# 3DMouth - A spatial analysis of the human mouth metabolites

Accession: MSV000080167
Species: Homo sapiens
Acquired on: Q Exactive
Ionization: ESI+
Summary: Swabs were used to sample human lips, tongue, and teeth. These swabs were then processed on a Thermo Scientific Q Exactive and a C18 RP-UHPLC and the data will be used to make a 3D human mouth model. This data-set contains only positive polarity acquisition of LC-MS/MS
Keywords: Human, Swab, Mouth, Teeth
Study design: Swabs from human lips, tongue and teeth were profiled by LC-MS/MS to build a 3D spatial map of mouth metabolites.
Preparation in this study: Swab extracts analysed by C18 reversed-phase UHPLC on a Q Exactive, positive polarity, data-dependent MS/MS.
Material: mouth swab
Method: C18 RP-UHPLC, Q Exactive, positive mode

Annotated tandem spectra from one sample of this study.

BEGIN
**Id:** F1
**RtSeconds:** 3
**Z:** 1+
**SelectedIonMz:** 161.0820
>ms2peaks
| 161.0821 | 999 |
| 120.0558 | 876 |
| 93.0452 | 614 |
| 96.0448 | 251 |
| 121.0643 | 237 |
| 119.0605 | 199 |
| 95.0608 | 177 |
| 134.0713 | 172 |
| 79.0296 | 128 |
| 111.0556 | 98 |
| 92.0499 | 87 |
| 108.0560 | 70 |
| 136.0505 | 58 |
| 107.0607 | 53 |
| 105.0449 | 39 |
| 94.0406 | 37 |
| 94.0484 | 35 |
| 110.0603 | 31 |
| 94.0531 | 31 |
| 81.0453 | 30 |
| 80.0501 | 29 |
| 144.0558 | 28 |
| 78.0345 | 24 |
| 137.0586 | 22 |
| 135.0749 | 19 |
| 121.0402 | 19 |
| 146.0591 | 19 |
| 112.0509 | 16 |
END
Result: The ion is C8H9N4+. (p = 1.00).
Annotated peaks: 79.0296 = C4H3N2+ | 92.0499 = C6H6N+ | 93.0452 = C5H5N2+ | 94.0406 = C4H4N3+ | 95.0608 = C5H7N2+ | 105.0449 = C6H5N2+ | 107.0607 = C6H7N2+ | 108.0560 = C5H6N3+ | 119.0605 = C7H7N2+ | 120.0558 = C6H6N3+ | 121.0643 = C6H7N3+• | 134.0713 = C7H8N3+ | 161.0821 = C8H9N4+ precursor

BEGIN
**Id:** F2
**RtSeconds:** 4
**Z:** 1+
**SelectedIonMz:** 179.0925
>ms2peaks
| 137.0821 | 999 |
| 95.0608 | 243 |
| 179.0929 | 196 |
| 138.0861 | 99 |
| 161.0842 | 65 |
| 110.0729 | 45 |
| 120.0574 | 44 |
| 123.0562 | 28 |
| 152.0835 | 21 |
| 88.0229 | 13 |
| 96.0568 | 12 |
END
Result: Likely formula C8H10N4O ([M+H]+, ion C8H11N4O+). (p = 0.90).
Annotated peaks: 95.0608 = C5H7N2+ | 137.0821 = C6H9N4+ | 179.0929 = C8H11N4O+ precursor

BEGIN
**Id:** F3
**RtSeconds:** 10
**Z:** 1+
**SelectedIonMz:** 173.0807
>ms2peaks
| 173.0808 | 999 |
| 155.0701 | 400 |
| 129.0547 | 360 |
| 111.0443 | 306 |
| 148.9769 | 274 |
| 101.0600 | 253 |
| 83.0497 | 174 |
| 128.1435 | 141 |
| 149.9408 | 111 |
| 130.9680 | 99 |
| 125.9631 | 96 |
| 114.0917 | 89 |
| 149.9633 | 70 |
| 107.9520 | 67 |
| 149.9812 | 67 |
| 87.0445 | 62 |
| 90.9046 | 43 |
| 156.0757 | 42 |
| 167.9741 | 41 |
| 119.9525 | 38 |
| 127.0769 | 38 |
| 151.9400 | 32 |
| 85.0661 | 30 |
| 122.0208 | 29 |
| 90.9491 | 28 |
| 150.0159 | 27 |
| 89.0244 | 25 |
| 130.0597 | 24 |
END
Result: The ion is C8H13O4+. May be an in-source fragment. (p = 0.99).
Annotated peaks: 83.0497 = C5H7O+ | 85.0661 = C5H9O+ | 87.0445 = C4H7O2+ | 89.0244 = C3H5O3+ | 101.0600 = C5H9O2+ | 111.0443 = C6H7O2+ | 129.0547 = C6H9O3+ | 173.0808 = C8H13O4+ precursor

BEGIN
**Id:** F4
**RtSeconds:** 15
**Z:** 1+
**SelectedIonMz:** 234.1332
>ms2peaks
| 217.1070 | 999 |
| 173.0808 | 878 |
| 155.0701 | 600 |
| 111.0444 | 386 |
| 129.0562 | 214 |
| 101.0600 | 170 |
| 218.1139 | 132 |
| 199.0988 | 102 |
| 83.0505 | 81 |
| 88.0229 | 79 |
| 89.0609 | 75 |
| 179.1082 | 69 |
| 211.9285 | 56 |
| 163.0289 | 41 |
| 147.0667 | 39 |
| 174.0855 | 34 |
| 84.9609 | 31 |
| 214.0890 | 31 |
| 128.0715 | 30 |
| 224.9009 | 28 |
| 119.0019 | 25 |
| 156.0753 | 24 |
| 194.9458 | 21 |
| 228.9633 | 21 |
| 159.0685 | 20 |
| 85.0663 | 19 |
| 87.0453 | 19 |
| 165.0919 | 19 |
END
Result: The ion is C10H20NO5+. (p = 1.00).
Annotated peaks: 89.0609 = C4H9O2+ | 101.0600 = C5H9O2+ | 111.0444 = C6H7O2+ | 173.0808 = C8H13O4+ | 217.1070 = C10H17O5+

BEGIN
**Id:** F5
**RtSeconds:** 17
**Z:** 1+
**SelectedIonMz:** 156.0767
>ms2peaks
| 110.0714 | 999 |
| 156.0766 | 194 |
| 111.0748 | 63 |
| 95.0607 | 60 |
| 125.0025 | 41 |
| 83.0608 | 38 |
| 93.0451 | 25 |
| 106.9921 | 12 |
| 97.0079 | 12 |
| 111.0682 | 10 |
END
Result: Best structure, with high confidence: histidine, NC(Cc1c[nH]cn1)C(=O)O (C6H9N3O2, [M+H]+). (p = 0.90).
Annotated peaks: 95.0607 = C5H7N2+ | 110.0714 = C5H8N3+ histidine immonium | 156.0766 = C6H10N3O2+ precursor
Chance of each structure for C6H9N3O2 [M+H]+: histidine, NC(Cc1c[nH]cn1)C(=O)O, p=90% | something else, p=10%

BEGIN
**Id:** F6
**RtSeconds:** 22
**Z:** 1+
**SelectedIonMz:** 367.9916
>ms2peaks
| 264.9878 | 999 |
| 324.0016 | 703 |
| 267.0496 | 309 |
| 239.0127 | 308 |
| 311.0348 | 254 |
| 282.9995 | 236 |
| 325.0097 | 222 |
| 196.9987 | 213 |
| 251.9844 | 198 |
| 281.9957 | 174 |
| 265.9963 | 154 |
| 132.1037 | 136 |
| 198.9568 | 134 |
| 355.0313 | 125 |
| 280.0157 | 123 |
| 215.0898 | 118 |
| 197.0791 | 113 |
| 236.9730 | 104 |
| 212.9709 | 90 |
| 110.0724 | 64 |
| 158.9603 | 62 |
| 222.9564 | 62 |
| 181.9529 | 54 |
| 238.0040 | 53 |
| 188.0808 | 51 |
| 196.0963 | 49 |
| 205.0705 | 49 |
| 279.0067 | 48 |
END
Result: Unknown.

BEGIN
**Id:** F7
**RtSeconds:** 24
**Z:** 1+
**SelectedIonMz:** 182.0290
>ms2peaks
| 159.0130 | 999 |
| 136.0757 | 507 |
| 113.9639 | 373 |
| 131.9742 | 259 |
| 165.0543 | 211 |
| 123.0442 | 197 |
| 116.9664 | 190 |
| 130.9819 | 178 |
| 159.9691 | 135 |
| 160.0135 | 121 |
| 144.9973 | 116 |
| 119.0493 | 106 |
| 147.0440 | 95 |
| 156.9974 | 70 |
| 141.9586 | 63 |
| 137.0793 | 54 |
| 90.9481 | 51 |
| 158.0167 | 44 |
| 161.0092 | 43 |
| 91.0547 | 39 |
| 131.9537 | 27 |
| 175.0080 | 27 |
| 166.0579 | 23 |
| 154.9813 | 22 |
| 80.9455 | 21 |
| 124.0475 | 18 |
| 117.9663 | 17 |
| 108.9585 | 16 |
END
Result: Not annotated.

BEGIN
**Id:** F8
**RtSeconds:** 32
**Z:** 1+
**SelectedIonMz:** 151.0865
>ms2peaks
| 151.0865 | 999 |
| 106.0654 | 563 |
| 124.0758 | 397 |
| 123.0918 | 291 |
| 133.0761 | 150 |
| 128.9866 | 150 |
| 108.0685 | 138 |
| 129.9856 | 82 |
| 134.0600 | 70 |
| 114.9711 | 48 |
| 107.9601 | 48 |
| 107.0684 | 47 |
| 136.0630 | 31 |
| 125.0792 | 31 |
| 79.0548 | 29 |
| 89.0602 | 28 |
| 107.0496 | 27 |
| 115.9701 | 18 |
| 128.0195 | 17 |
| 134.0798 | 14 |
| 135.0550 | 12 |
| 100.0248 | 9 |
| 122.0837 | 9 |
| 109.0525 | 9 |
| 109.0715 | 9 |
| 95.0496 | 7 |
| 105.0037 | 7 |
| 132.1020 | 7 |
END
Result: Likely formula C8H10N2O ([M+H]+, ion C8H11N2O+). (p = 0.94).
Annotated peaks: 79.0548 = C6H7+ | 106.0654 = C7H8N+ | 107.0496 = C7H7O+ | 108.0685 = C6H8N2+• | 123.0918 = C7H11N2+ | 124.0758 = C7H10NO+ | 134.0600 = C8H8NO+ | 151.0865 = C8H11N2O+ precursor

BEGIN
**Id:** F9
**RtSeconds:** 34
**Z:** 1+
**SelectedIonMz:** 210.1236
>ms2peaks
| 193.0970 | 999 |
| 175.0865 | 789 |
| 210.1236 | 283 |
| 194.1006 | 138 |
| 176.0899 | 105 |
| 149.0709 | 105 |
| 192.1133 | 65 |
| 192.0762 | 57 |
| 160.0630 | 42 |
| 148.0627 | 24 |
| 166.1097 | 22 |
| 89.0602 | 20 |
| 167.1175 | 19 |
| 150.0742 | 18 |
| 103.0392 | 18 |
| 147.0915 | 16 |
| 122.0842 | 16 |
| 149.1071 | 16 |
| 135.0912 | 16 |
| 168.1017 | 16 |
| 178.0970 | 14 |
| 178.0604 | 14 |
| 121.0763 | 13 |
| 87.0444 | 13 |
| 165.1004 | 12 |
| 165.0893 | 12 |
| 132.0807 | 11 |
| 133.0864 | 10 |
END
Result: Likely formula C10H15N3O2 ([M+H]+, ion C10H16N3O2+). Class: Benzene and substituted derivatives. (p = 0.99).
Annotated peaks: 149.0709 = C8H9N2O+ | 175.0865 = C10H11N2O+ | 192.1133 = C10H14N3O+ | 193.0970 = C10H13N2O2+ | 210.1236 = C10H16N3O2+ precursor

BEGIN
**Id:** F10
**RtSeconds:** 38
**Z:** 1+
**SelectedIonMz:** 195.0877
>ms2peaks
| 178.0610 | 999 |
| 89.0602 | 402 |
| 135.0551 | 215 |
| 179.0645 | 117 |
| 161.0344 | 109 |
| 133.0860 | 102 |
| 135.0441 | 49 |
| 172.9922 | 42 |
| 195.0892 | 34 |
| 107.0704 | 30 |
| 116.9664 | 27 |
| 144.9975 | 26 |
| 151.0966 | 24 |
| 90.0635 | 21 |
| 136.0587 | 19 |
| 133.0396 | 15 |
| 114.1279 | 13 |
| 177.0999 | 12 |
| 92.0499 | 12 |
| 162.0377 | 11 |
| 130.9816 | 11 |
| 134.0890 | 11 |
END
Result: The ion is C8H11N4O2+. (p = 1.00).
Annotated peaks: 135.0551 = C7H7N2O+ | 178.0610 = C8H8N3O2+ | 195.0892 = C8H11N4O2+ precursor
Chance of each structure for C8H10N4O2 [M+H]+: [3-(carbamoylamino)phenyl]urea, NC(=O)Nc1cccc(NC(N)=O)c1, p=38% | 3-(2-carbamoylhydrazinyl)benzamide, NC(=O)NNc1cccc(C(N)=O)c1, p=4% | something else, p=58%

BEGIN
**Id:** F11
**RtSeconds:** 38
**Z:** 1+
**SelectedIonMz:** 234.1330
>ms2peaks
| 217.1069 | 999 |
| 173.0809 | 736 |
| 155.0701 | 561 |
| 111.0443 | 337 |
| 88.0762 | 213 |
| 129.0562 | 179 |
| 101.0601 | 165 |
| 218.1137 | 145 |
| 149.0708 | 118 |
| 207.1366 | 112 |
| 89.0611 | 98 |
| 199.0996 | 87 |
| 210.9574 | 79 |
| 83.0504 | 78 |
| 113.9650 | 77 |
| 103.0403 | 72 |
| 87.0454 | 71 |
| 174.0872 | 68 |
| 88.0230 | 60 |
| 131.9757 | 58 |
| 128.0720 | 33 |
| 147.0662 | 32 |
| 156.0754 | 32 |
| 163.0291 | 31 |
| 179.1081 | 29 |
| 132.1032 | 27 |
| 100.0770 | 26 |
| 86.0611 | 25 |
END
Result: The ion is C10H20NO5+. (p = 1.00).
Annotated peaks: 83.0504 = C5H7O+ | 101.0601 = C5H9O2+ | 111.0443 = C6H7O2+ | 173.0809 = C8H13O4+ | 217.1069 = C10H17O5+

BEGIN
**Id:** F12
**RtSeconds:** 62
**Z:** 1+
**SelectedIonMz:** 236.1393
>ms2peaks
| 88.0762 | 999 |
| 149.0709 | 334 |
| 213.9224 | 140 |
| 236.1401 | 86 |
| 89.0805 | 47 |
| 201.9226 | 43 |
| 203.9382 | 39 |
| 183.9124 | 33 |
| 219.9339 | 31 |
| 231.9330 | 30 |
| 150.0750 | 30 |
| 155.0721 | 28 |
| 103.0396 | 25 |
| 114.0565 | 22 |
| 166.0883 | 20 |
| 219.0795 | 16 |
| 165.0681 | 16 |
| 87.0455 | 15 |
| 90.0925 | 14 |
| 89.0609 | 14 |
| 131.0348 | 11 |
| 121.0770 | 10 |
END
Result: Likely formula C12H17N3O2 ([M+H]+, ion C12H18N3O2+). (p = 0.96).
Annotated peaks: 88.0762 = C4H10NO+ | 149.0709 = C8H9N2O+ | 236.1401 = C12H18N3O2+ precursor
Chance of each structure for C12H17N3O2 [M+H]+: N-(3-amino-4-methylphenyl)morpholine-4-carboxamide, Cc1ccc(NC(=O)N2CCOCC2)cc1N, p=23% | N-(5-amino-2-methylphenyl)morpholine-4-carboxamide, Cc1ccc(N)cc1NC(=O)N1CCOCC1, p=5% | something else, p=72%

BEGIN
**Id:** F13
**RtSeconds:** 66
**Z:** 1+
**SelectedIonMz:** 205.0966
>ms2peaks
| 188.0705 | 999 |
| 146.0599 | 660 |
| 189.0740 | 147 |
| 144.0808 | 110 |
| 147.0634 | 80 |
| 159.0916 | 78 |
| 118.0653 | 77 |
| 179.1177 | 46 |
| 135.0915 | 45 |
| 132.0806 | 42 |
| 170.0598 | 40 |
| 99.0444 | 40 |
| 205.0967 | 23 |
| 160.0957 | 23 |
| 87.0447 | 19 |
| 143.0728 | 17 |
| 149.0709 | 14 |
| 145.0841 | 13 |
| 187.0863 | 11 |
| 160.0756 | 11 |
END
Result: C11H12N2O2, seen as [M+H]+. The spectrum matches Tryptophan, NC(Cc1c[nH]c2ccccc12)C(=O)O (MSI level 2). Alternative with the same formula: O=C(O)CNCc1c[nH]c2ccccc12.
Annotated peaks: 118.0653 = C8H8N+ | 132.0806 = C9H10N+ | 144.0808 = C10H10N+ | 146.0599 = C9H8NO+ | 159.0916 = C10H11N2+ | 160.0756 = C10H10NO+ | 170.0598 = C11H8NO+ | 188.0705 = C11H10NO2+ | 205.0967 = C11H13N2O2+ precursor

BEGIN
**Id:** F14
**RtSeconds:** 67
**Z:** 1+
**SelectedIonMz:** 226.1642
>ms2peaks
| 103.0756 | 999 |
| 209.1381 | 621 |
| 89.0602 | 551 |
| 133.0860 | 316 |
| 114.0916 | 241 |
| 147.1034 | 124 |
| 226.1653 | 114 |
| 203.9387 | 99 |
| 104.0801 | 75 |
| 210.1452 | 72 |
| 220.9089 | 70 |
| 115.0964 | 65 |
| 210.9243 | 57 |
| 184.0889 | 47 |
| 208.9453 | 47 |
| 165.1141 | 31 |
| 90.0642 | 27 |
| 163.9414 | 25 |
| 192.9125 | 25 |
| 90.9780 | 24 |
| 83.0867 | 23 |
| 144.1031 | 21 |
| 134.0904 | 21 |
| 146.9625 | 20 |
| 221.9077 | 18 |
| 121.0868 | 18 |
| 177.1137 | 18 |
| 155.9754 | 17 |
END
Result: The ion is C9H24NO5+. Class: Organooxygen compounds. (p = 1.00).
Annotated peaks: 89.0602 = C4H9O2+ | 103.0756 = C5H11O2+ | 209.1381 = C9H21O5+ | 226.1653 = C9H24NO5+ precursor

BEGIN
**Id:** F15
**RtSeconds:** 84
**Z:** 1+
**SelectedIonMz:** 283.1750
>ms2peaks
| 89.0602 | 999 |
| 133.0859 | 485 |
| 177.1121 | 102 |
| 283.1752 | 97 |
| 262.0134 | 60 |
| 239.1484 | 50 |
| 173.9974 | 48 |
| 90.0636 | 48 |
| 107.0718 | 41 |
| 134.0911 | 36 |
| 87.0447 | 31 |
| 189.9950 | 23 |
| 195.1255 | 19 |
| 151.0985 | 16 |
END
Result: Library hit: Hexaethylene glycol; C12H26O7; [M+H]+; OCCOCCOCCOCCOCCOCCO.
Annotated peaks: 87.0447 = C4H7O2+ | 89.0602 = C4H9O2+ (*CCOCCO) | 177.1121 = C8H17O4+ (*CCOCCOCCOCCO) | 239.1484 = C10H23O6+ | 283.1752 = C12H27O7+ precursor

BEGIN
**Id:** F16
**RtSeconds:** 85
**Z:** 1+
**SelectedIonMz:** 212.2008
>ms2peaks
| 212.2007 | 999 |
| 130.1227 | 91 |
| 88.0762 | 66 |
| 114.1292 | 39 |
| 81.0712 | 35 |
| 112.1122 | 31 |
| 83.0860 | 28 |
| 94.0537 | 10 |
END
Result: Likely formula C13H25NO ([M+H]+, ion C13H26NO+). (p = 0.98).
Annotated peaks: 83.0860 = C6H11+ | 88.0762 = C4H10NO+ | 112.1122 = C7H14N+ | 130.1227 = C7H16NO+ | 212.2007 = C13H26NO+ precursor
Chance of each structure for C13H25NO [M+H]+: N-cyclohexyl-N,4-dimethylpentanamide, CC(C)CCC(=O)N(C)C1CCCCC1, p=15% | something else, p=85%

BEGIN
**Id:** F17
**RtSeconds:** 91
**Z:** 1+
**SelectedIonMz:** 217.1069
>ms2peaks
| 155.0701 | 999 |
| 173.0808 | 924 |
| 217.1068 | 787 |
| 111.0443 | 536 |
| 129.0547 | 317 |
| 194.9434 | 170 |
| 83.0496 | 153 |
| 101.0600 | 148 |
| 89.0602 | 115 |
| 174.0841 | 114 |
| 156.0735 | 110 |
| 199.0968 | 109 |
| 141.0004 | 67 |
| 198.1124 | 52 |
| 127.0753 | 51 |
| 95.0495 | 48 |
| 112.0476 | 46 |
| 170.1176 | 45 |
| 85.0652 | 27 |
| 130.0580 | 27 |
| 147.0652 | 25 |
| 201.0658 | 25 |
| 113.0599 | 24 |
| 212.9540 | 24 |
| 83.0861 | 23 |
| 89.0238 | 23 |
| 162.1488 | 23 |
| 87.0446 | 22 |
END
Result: The ion is C10H17O5+. (p = 0.99).
Annotated peaks: 83.0496 = C5H7O+ | 89.0602 = C4H9O2+ | 95.0495 = C6H7O+ | 101.0600 = C5H9O2+ | 111.0443 = C6H7O2+ | 127.0753 = C7H11O2+ | 129.0547 = C6H9O3+ | 173.0808 = C8H13O4+ | 199.0968 = C10H15O4+ | 217.1068 = C10H17O5+ precursor

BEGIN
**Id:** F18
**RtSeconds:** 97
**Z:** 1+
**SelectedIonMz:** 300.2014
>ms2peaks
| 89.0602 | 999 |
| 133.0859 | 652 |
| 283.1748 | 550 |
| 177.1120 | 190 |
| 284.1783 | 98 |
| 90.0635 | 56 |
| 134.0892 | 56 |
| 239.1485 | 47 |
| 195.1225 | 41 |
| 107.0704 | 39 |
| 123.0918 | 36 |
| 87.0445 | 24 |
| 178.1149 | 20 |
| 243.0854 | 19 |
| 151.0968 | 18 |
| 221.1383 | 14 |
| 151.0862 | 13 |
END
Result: Best structure, with high confidence: Hexaethylene glycol, OCCOCCOCCOCCOCCOCCO (C12H26O7, [M+NH4]+). Class: Organooxygen compounds. (p = 0.94).
Annotated peaks: 89.0602 = C4H9O2+ (*CCOCCO) | 195.1225 = C8H19O5+ (*OCCOCCOCCOCCO) | 239.1485 = C10H23O6+ (*OCCOCCOCCOCCOCCO) | 283.1748 = C12H27O7+
Chance of each structure for C12H26O7 [M+NH4]+: Hexaethylene glycol, OCCOCCOCCOCCOCCOCCO, p=94% | something else, p=6%

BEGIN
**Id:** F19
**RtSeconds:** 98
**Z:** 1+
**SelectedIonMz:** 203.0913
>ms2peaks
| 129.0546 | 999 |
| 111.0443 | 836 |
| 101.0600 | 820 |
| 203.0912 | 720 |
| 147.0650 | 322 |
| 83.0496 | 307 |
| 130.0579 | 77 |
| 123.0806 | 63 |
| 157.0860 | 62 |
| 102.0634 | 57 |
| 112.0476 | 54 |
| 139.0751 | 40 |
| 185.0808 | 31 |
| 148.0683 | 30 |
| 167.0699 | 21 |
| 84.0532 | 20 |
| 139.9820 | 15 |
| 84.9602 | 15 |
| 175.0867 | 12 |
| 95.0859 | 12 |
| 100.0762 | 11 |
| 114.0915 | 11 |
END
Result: Likely formula C9H14O5 ([M+H]+, ion C9H15O5+). (p = 0.72).
Annotated peaks: 83.0496 = C5H7O+ | 101.0600 = C5H9O2+ | 111.0443 = C6H7O2+ | 123.0806 = C8H11O+ | 129.0546 = C6H9O3+ | 147.0650 = C6H11O4+ | 157.0860 = C8H13O3+ | 203.0912 = C9H15O5+ precursor
Chance of each structure: 6-(2,3-dihydroxypropoxy)-6-oxohexanoic acid, O=C(O)CCCCC(=O)OCC(O)CO as [M+H-H2O]+, p=9% | 6-(oxiran-2-ylmethoxy)-6-oxohexanoic acid, O=C(O)CCCCC(=O)OCC1CO1 as [M+H]+, p=3% | O=C1CCCCC(=O)OCC(O)CO1 as [M+H]+ (in silico), p=3% | something else, p=85%

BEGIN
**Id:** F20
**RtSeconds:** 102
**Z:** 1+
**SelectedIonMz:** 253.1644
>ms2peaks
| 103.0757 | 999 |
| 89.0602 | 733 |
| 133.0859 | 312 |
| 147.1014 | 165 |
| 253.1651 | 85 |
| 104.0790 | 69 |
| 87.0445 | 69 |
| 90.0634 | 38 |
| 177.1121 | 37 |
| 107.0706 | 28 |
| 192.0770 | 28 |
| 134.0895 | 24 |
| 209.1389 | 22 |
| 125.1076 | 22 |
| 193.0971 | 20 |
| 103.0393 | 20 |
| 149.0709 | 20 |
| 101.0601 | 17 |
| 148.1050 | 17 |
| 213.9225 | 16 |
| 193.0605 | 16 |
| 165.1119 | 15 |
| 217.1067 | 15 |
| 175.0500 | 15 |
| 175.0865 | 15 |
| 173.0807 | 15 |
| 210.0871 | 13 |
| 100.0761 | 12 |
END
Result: The ion is C11H25O6+. Class: Organooxygen compounds. (p = 1.00).
Annotated peaks: 87.0445 = C4H7O2+ | 89.0602 = C4H9O2+ | 103.0757 = C5H11O2+ | 147.1014 = C7H15O3+ | 253.1651 = C11H25O6+ precursor
